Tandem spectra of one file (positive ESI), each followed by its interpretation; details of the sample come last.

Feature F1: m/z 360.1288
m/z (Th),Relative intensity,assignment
149.0598,100,C9H9O2+
86.0965,82,
85.0285,30,C4H5O2+
130.0499,26,
121.0648,23,C8H9O+
153.0910,18,C9H13O2+
141.0183,16,C6H5O4+
314.1956,15,
167.0701,11,C9H11O3+
107.0491,10,C7H7O+
237.1113,9,C13H17O4+
255.1222,8,C13H19O5+
185.0808,8,C9H13O4+
107.0856,8,C8H11+
ID: Composition C15H22NO9+; not identified further. Likely class: Organooxygen compounds. Retention time: 1.8 min.

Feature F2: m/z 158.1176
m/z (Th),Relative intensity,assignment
158.1176,100,precursor
97.0648,46,C6H9O+ (C2H7NO lost)
135.0076,22,
69.0702,18,C5H9+ (C3H7NO2 lost)
83.0493,14,C5H7O+ (C3H9NO lost)
116.9971,14,
55.0547,12,C4H7+
97.1012,11,C7H13+ (CH3NO2 lost)
95.0856,11,C7H11+ (CH5NO2 lost)
112.0758,10,C6H10NO+ (C2H6O lost)
70.0654,10,C4H8N+ (C4H8O2 lost)
130.0652,8,
98.0600,8,C5H8NO+ (C3H8O lost)
140.1068,7,C8H14NO+ (H2O lost)
ID: Composition C8H16NO2+; not identified further. Retention time: 1.8 min.

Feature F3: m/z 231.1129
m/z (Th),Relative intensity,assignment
158.0965,100,C11H12N+ (C2H3NO2 lost)
188.0706,30,C11H10NO2+ (C2H5N lost)
214.0865,25,C13H12NO2+ (NH3 lost)
168.0809,18,C12H10N+ (CH5NO2 lost)
130.0652,17,C9H8N+ indolylmethyl (quinolinium)
231.1131,15,precursor
146.0601,13,C9H8NO+ (C4H7NO lost)
144.0808,7,C10H10N+ (C3H5NO2 lost)
154.0651,6,C11H8N+ (C2H7NO2 lost)
175.0966,6,
74.0239,5,C2H4NO2+
159.1007,4,
168.1016,4,
186.1124,4,
ID: C13H14N2O2, seen as [M+H]+. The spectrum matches Tetrahydroharman-3-carboxylic acid, CC1NC(C(=O)O)Cc2c1[nH]c1ccccc21 (MSI level 2). Retention time: 1.9 min.

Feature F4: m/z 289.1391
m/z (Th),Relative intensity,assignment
86.0965,100,C5H12N+
130.0499,56,C5H8NO3+
132.1019,30,C6H14NO2+
85.0285,20,C4H5O2+
88.0394,19,C3H6NO2+
201.1232,17,C9H17N2O3+ (C3H4O3 lost)
70.0291,14,C3H4NO+
158.0450,13,C6H8NO4+
129.0658,11,C5H9N2O2+
243.1336,11,C11H19N2O4+ (CH2O2 lost)
147.0764,9,C5H11N2O3+
225.1236,7,C11H17N2O3+ (CH2O2 + H2O lost)
132.0655,7,C5H10NO3+
226.1078,7,C11H16NO4+ (CH5NO2 lost)
ID: Likely formula C12H20N2O6 ([M+H]+, ion C12H21N2O6+). Retention time: 1.9 min.

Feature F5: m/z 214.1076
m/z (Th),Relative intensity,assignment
175.0965,100,C8H15O4+ (C2HN lost)
168.0809,41,
168.1018,38,C9H14NO2+ (CH2O2 lost)
133.1012,38,
83.0856,38,C6H11+
111.0804,31,C7H11O+
157.0859,22,C8H13O3+ (C2H3NO lost)
154.0651,18,
105.0699,16,C8H9+
86.0967,15,C5H12N+
186.1128,14,C9H16NO3+ (CO lost)
151.0748,13,C9H11O2+ (CH5NO2 lost)
198.0586,13,
139.0750,12,C8H11O2+ (C2H5NO2 lost)
ID: Composition C10H16NO4+; not identified further. Retention time: 1.9 min.
Ranked candidates for C10H17NO5 [M+H-H2O]+: Suberyl glycine, O=C(O)CCCCCCC(=O)NCC(=O)O 30% | something else 70%

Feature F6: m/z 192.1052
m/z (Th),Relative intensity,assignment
69.0702,100,C5H9+
175.0787,88,C8H15O2S+ (NH3 lost)
115.0753,62,C6H11O2+ (C2H7NS lost)
97.0648,29,C6H9O+ (C2H9NOS lost)
61.0110,26,C2H5S+
73.0650,16,C4H9O+
87.0263,7,C4H7S+
176.0820,4,
129.0367,3,
70.0735,3,
101.0419,2,
ID: Composition C8H18NO2S+; not identified further. Retention time: 1.9 min.

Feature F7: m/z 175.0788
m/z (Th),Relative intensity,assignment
69.0702,100,C5H9+
61.0111,21,C2H5S+
73.0650,17,C4H9O+
97.0648,14,C6H9O+ (C2H6OS lost)
115.0754,14,C6H11O2+ (C2H4S lost)
87.0264,4,C4H7S+ (C4H8O2 lost)
70.0735,2,
175.0787,2,precursor
ID: Composition C8H15O2S+; not identified further. Retention time: 1.9 min.

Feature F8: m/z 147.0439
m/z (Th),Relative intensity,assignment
119.0492,100,C8H7O+ (CO lost)
147.0441,88,precursor
91.0543,36,C7H7+ (C2O2 lost)
86.0601,19,
84.0445,8,
100.0757,7,
130.0498,6,
120.0525,5,
61.0401,4,
55.0547,4,
82.0652,3,
100.1119,3,
61.0110,2,
84.0808,2,
ID: Composition C9H7O2+; not identified further. Retention time: 1.9 min.

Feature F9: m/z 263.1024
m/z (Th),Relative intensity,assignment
157.0761,100,C10H9N2+
175.0866,55,C10H11N2O+ (C3H4O3 lost)
116.0706,48,C5H10NO2+
120.0808,40,C8H10N+
221.0922,24,C11H13N2O3+ (C2H2O lost)
203.0814,22,C11H11N2O2+ (C2H4O2 lost)
158.0601,16,C10H8NO+
130.0651,12,C9H8N+
245.0913,10,C13H13N2O3+ (H2O lost)
217.0973,8,C12H13N2O2+ (CH2O2 lost)
70.0654,6,C4H8N+
185.0808,6,C9H13O4+ (C4H2N2 lost)
149.0598,5,C9H9O2+
121.0648,5,C8H9O+
ID: Likely formula C13H14N2O4 ([M+H]+, ion C13H15N2O4+). Likely class: Indoles and derivatives. Retention time: 1.9 min.
Ranked candidates for C13H14N2O4 [M+H]+: CC(=O)N1C(C(=O)O)CC2(O)c3ccccc3NC12 40% | 2-acetamido-3-(2-oxo-1,3-dihydroindol-3-yl)propanoic acid, CC(=O)NC(CC1C(=O)Nc2ccccc21)C(=O)O 16% | something else 44%

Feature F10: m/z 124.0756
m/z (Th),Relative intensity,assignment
124.0757,100,precursor
82.0653,47,C5H8N+ (C2H2O lost)
81.0700,31,C6H9+ (HNCO lost)
97.0761,19,
79.0544,19,C6H7+ (CH3NO lost)
96.0808,12,C6H10N+ (CO lost)
61.0400,12,
63.0443,12,
96.0445,10,C5H6NO+ (C2H4 lost)
79.0180,10,C5H3O+ (C2H7N lost)
96.0683,9,
80.0497,8,C5H6N+ (C2H4O lost)
106.0652,7,C7H8N+ (H2O lost)
97.0285,7,
ID: Composition C7H10NO+; not identified further. Retention time: 2.0 min.

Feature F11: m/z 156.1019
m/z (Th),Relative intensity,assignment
86.0965,100,C5H12N+ (C3H2O2 lost)
128.1070,20,C7H14NO+ (CO lost)
110.0714,17,
139.0754,14,C8H11O2+ (NH3 lost)
130.0651,11,
81.0701,9,C6H9+ (C2H5NO2 lost)
69.0702,8,C5H9+ (C3H5NO2 lost)
95.0855,8,C7H11+ (CH3NO2 lost)
156.1016,7,precursor
109.0648,7,C7H9O+ (CH5NO lost)
114.0550,6,C5H8NO2+ (C3H6 lost)
67.0546,6,C5H7+ (C3H7NO2 lost)
114.0663,5,
85.0648,4,C5H9O+ (C3H5NO lost)
ID: Composition C8H14NO2+; not identified further. Retention time: 2.0 min.
Ranked candidates: N-Acetyl-allo-isoleucine, CCC(C)C(NC(C)=O)C(=O)O as [M+H-H2O]+ 12% | 4-butyl-2-methyl-4H-1,3-oxazol-5-one, CCCCC1N=C(C)OC1=O as [M+H]+ 7% | N-acetyl-l-leucine, CC(=O)NC(CC(C)C)C(=O)O as [M+H-H2O]+ 6% | 4-[(2S)-butan-2-yl]-2-methyl-4H-1,3-oxazol-5-one, CCC(C)C1N=C(C)OC1=O as [M+H]+ 5% | 2-methyl-4-(2-methylpropyl)-4H-1,3-oxazol-5-one, CC1=NC(CC(C)C)C(=O)O1 as [M+H]+ 4% | something else 66%

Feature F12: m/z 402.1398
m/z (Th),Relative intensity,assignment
209.0809,100,C11H13O4+
149.0598,90,C9H9O2+
86.0965,35,
191.0703,29,C11H11O3+
61.0401,28,
116.0706,14,
202.1075,12,C9H16NO4+
70.0654,11,
147.0442,9,C9H7O2+
123.0441,8,C7H7O2+
131.0490,7,C9H7O+
210.0843,6,
229.1548,5,
163.0754,4,C10H11O2+
ID: Composition C17H24NO10+; not identified further. Retention time: 2.0 min.

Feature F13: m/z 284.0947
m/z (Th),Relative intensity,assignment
220.0969,100,C12H14NO3+ (CH4OS lost)
174.0913,36,C11H12NO+
166.0532,26,C5H12NO3S+
56.0499,16,C3H6N+
74.0239,14,C2H4NO2+
91.0542,13,C7H7+
84.0809,8,C5H10N+
75.0265,8,C3H7S+
221.1002,6,
149.0267,6,C5H9O3S+
178.0863,5,C10H12NO2+
197.1283,5,
85.0284,5,C4H5O2+
114.0661,5,
ID: Likely formula C13H17NO4S ([M+H]+, ion C13H18NO4S+). Likely class: Carboxylic acids and derivatives. Retention time: 2.0 min.
Ranked candidates for C13H17NO4S [M+H]+: 4-methylsulfinyl-2-[(2-phenylacetyl)amino]butanoic acid, CS(=O)CCC(NC(=O)Cc1ccccc1)C(=O)O (in silico) 22% | something else 78%

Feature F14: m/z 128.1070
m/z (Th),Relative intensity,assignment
86.0965,100,C5H12N+ (C2H2O lost)
69.0701,18,C5H9+ (C2H5NO lost)
128.1069,13,precursor
82.0652,4,C5H8N+ (C2H6O lost)
84.0809,4,C5H10N+ (C2H4O lost)
83.0604,4,
81.0700,3,
84.0445,3,
60.0448,3,
86.0601,3,
87.0997,3,
100.0756,2,
85.0648,2,
ID: Composition C7H14NO+; not identified further. Retention time: 2.0 min.
Ranked candidates: 3-Amino-5-methylhexanoic acid, CC(C)CC(N)CC(=O)O as [M+H-H2O]+ 24% | 4-butylazetidin-2-one, CCCCC1CC(=O)N1 as [M+H]+ 5% | 3-Amino-4-methylhexanoic acid, CCC(C)C(N)CC(=O)O as [M+H-H2O]+ 4% | 4-(2-methylpropyl)azetidin-2-one, CC(C)CC1CC(=O)N1 as [M+H]+ 3% | something else 64%

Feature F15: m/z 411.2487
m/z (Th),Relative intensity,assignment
100.0756,100,C5H10NO+
169.1335,71,C9H17N2O+
393.2381,29,C21H33N2O5+ (H2O lost)
411.2491,21,precursor
175.0972,10,C8H15O4+
61.0400,8,
158.0602,6,C10H8NO+
170.1370,5,
101.0790,4,
157.0860,4,
273.0735,3,
394.2425,3,
294.1693,2,
ID: Best ion formula, uncertain: C21H35N2O6+. Retention time: 2.0 min.

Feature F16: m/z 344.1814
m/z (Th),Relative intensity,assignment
116.0706,100,C5H10NO2+
169.0859,35,C9H13O3+
201.1232,27,C9H17N2O3+
72.0810,19,C4H10N+
86.0965,18,C5H12N+
85.0285,18,C4H5O2+
70.0654,17,C4H8N+
55.0547,9,C4H7+
141.0909,5,C8H13O2+
163.0753,5,C10H11O2+
165.0906,4,C10H13O2+
167.1181,4,
95.0854,4,
60.0812,4,
ID: Likely formula C15H25N3O6 ([M+H]+, ion C15H26N3O6+). Likely class: Carboxylic acids and derivatives. Retention time: 2.0 min.

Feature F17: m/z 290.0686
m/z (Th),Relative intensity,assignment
273.0423,100,C11H13O6S+ (NH3 lost)
213.0216,88,C9H9O4S+ (C2H7NO2 lost)
86.0964,69,
133.0647,65,C9H9O+
175.0753,61,
147.0804,48,C10H11O+
132.1018,36,
227.0373,32,C10H11O4S+ (CH5NO2 lost)
237.0213,25,C11H9O4S+ (2 H2O + NH3 lost)
88.0393,14,
130.0499,9,
85.0284,6,C4H5O2+
87.0997,6,
255.0315,6,C11H11O5S+ (H2O + NH3 lost)
ID: Composition C11H16NO6S+; not identified further. Retention time: 2.0 min.

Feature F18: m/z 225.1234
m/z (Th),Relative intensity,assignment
207.1131,100,C11H15N2O2+ (H2O lost)
225.1237,90,precursor
149.0233,70,
162.0912,56,C10H12NO+ (CH5NO2 lost)
179.1184,37,C10H15N2O+ (CH2O2 lost)
150.0266,25,
161.1075,24,C10H13N2+ (CH2O2 + H2O lost)
107.0491,21,C7H7O+
196.0966,20,C10H14NO3+ (CH3N lost)
189.1039,18,
148.0756,18,C9H10NO+ (C2H7NO2 lost)
178.0862,16,C10H12NO2+ (CH5NO lost)
211.0711,16,
59.0496,13,C3H7O+
ID: Likely formula C11H16N2O3 ([M+H]+, ion C11H17N2O3+). Retention time: 2.0 min.

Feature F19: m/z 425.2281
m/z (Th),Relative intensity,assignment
100.0756,100,C5H10NO+
169.1335,76,C9H17N2O+
425.2283,23,precursor
407.2177,22,C21H31N2O6+ (H2O lost)
249.1454,9,C10H21N2O5+
170.1368,3,
308.1480,3,
195.1377,3,
101.0792,2,
70.0654,2,
269.1485,2,
408.2206,2,
ID: Formula only (level 4): C21H32N2O7, [M+H]+. Retention time: 2.1 min.

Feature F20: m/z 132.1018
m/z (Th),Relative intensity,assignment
86.0965,100,C5H12N+ (CH2O2 lost)
90.0549,34,C3H8NO2+ (C3H6 lost)
69.0702,9,C5H9+ (CH5NO2 lost)
105.0699,8,
77.0130,6,
132.1018,4,precursor
86.0181,3,
87.0997,3,
61.0400,3,
ID: Likely formula C6H13NO2 ([M+H]+, ion C6H14NO2+). Retention time: 2.1 min.
Ranked candidates for C6H13NO2 [M+H]+: Leucine, CC(C)CC(N)C(=O)O 27% | Isoleucine, CCC(C)C(N)C(=O)O 6% | something else 67%

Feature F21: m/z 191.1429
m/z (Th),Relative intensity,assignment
191.1424,100,precursor
107.0855,32,C8H11+ (C5H8O lost)
131.0856,18,C10H11+ (C3H8O lost)
146.0600,17,
173.1324,13,C13H17+ (H2O lost)
69.0702,12,C5H9+
149.0960,11,C10H13O+ (C3H6 lost)
145.1012,11,C11H13+ (C2H6O lost)
69.0338,11,C4H5O+
121.1010,11,C9H13+ (C4H6O lost)
83.0492,10,C5H7O+
135.0803,9,C9H11O+ (C4H8 lost)
133.1012,9,C10H13+ (C3H6O lost)
175.0788,8,
ID: Composition C13H19O+; not identified further. Retention time: 2.1 min.

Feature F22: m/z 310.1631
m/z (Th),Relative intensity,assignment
85.0285,100,C4H5O2+
310.1644,42,precursor
149.0598,18,C9H9O2+
60.0812,13,C3H10N+
130.0498,10,C5H8NO3+
121.0648,10,C8H9O+
251.0912,8,C13H15O5+ (C3H9N lost)
107.0491,6,C7H7O+
99.0439,4,
144.1020,4,
190.0863,4,
136.0757,3,
114.0661,3,
191.1065,3,
ID: Composition C16H24NO5+; not identified further. Retention time: 2.1 min.

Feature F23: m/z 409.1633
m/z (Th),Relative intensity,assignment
279.1004,100,C10H19N2O5S+
191.0371,57,C7H11O4S+
391.1532,34,C16H27N2O7S+ (H2O lost)
163.0058,27,C5H7O4S+
184.0605,15,C8H10NO4+
120.0476,14,C4H10NOS+
166.0498,12,C8H8NO3+
100.0757,9,C5H10NO+
243.0794,9,C10H15N2O3S+
261.0902,7,C10H17N2O4S+
232.0641,7,C9H14NO4S+
86.0601,6,C4H8NO+
280.1035,6,
172.0426,5,C7H10NO2S+
ID: Likely formula C16H28N2O8S ([M+H]+, ion C16H29N2O8S+). Retention time: 2.1 min.

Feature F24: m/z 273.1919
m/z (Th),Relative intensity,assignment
273.1916,100,precursor
133.0647,75,C9H9O+
213.0215,65,
147.0803,54,C10H11O+
158.0924,41,C6H12N3O2+
175.1189,30,C6H15N4O2+ (C6H10O lost)
214.1434,24,C11H20NO3+ (CH5N3 lost)
175.0751,22,
116.0705,20,C5H10NO2+
70.0654,18,C4H8N+
256.1650,16,C12H22N3O3+ (NH3 lost)
115.0863,14,C5H11N2O+
227.0374,13,
162.1125,10,C7H16NO3+
ID: Likely formula C12H24N4O3 ([M+H]+, ion C12H25N4O3+). Likely class: Carboxylic acids and derivatives. Retention time: 2.1 min.
Ranked candidates for C12H24N4O3 [M+H]+: Arg-C6:0, CCCCCC(=O)NC(CCCNC(=N)N)C(=O)O (in silico) 13% | something else 87%

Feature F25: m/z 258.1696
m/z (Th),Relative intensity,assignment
85.0285,100,C4H5O2+
258.1696,36,precursor
199.0964,24,C10H15O4+ (C3H9N lost)
97.0648,14,C6H9O+
60.0812,6,C3H10N+
115.0753,5,C6H11O2+
144.1018,4,
55.0183,3,
130.0650,3,
ID: acylcarnitine; CAR 6:1; C13H23NO4; [M+H]+. Retention time: 2.1 min.

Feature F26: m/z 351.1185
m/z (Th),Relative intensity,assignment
130.0650,100,C9H8N+
172.0756,33,C11H10NO+
96.0443,31,C5H6NO+
175.0865,18,C10H11N2O+
158.0447,16,C6H8NO4+
97.0283,12,C5H5O2+
217.0972,10,C12H13N2O2+
144.0807,8,C10H10N+
176.0706,8,C10H10NO2+
176.0551,6,C6H10NO5+
333.1076,6,C16H17N2O6+ (H2O lost)
158.0598,6,C10H8NO+
288.0859,6,C15H14NO5+ (CH5NO2 lost)
140.0341,6,C6H6NO3+
ID: Likely formula C16H18N2O7 ([M+H]+, ion C16H19N2O7+). Retention time: 2.1 min.

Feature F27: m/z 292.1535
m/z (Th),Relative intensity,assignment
292.1541,100,precursor
274.1434,40,C16H20NO3+ (H2O lost)
246.1487,21,C15H20NO2+ (CH2O2 lost)
132.0841,16,
84.0809,7,C5H10N+
85.0284,7,C4H5O2+
86.0965,7,C5H12N+
230.1286,6,
245.0954,5,
135.0802,4,C9H11O+
163.0752,4,C10H11O2+
132.0114,3,
163.0900,3,
274.0460,3,
ID: Composition C16H22NO4+; not identified further. Retention time: 2.1 min.

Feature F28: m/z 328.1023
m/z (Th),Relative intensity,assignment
152.0706,100,C8H10NO2+
99.0440,40,
85.0284,17,C4H5O2+
73.0286,6,C3H5O2+
117.0545,6,
89.0597,5,
110.0600,4,C6H8NO+
153.0741,3,
139.0755,2,
121.0649,2,
141.0181,2,C6H5O4+
ID: [M+H]+ of C14H17NO8. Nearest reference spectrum Acetaminophen glucuronide, CC(=O)Nc1ccc(OC2OC(C(=O)O)C(O)C(O)C2O)cc1; the fit is partial, so an isomer is as likely. Retention time: 2.1 min.

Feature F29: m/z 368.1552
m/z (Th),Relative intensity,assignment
175.0964,100,C8H15O4+
175.0789,40,
157.0859,22,C8H13O3+
69.0701,18,C5H9+
115.0753,14,C6H11O2+
83.0856,12,C6H11+
111.0804,11,C7H11O+
175.1474,6,C13H19+
130.0651,6,
97.0648,6,C6H9O+
129.0909,5,C7H13O2+
133.1010,4,C10H13+
61.0110,4,
176.0998,4,
ID: Likely formula C14H22O10 ([M+NH4]+, ion C14H26NO10+). Retention time: 2.1 min.
Ranked candidates for C14H22O10 [M+NH4]+: O=C(O)CCCCCCC(=O)OC1OC(C(=O)O)C(O)C(O)C1O (in silico) 16% | something else 84%

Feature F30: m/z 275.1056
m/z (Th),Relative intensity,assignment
116.0705,100,C5H10NO2+
70.0654,27,C4H8N+
104.0528,20,C4H10NS+
56.0499,5,C3H6N+
61.0110,3,
247.1108,3,
ID: Likely formula C11H18N2O4S ([M+H]+, ion C11H19N2O4S+). Likely class: Carboxylic acids and derivatives. Retention time: 2.1 min.
Ranked candidates for C11H18N2O4S [M+H]+: CSCCC(NC=O)C(=O)N1CCCC1C(=O)O (in silico) 23% | something else 77%

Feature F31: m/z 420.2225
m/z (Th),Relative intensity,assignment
191.1429,100,C13H19O+
153.0909,85,C9H13O2+
127.0752,79,C7H11O2+
83.0856,71,C6H11+
209.1536,66,C13H21O2+
107.0855,64,C8H11+
167.0702,35,C9H11O3+
141.0181,31,C6H5O4+
61.0400,30,
85.0285,27,C4H5O2+
133.1009,26,C10H13+
55.0547,26,C4H7+
83.0492,24,C5H7O+
123.0803,23,C8H11O+
ID: Likely formula C19H30O9 ([M+NH4]+, ion C19H34NO9+). Retention time: 2.1 min.

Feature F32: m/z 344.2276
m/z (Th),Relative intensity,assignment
89.0597,100,C4H9O2+ from *CCOCCO
133.0858,61,C6H13O3+ from *CCOCCOCCO
327.2008,23,C14H31O8+ (NH3 lost)
177.1121,15,C8H17O4+ from *CCOCCOCCOCCO
116.0705,14,
85.0284,10,C4H5O2+
201.1232,5,
93.0698,5,C7H9+
182.1174,4,C10H16NO2+
86.0964,4,
123.0803,3,
70.0654,3,
239.1487,3,
283.1743,2,
ID: C14H30O8, seen as [M+NH4]+; assigned to heptaethylene glycol, OCCOCCOCCOCCOCCOCCOCCO. Likely class: Organooxygen compounds. Retention time: 2.2 min.
Ranked candidates for C14H30O8 [M+NH4]+: heptaethylene glycol, OCCOCCOCCOCCOCCOCCOCCO 94% | something else 6%

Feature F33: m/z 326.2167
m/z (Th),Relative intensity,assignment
89.0597,100,C4H9O2+
263.1485,43,C12H23O6+ (C2H9NO lost)
166.0861,42,C9H12NO2+
133.0858,41,C6H13O3+
84.0808,34,C5H10N+
177.1121,27,C8H17O4+
309.0836,24,
116.0706,21,C5H10NO2+
155.1178,20,
183.1129,19,
123.0527,18,
85.0284,18,C4H5O2+
152.0317,18,
113.0595,18,C6H9O2+
ID: Composition C14H32NO7+; not identified further. Another ion of the same compound would help confirm this. Retention time: 2.2 min.

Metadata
Organism: Homo sapiens
Instrument: Q Exactive
Study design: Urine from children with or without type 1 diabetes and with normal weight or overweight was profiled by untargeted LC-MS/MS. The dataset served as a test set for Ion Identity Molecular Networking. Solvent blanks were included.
Material: urine
Method: C18 RP-UHPLC, positive mode, Q Exactive
Dataset: IIN - Seed Urine Data
Tags: Urine, Diabetes, Human
Accession: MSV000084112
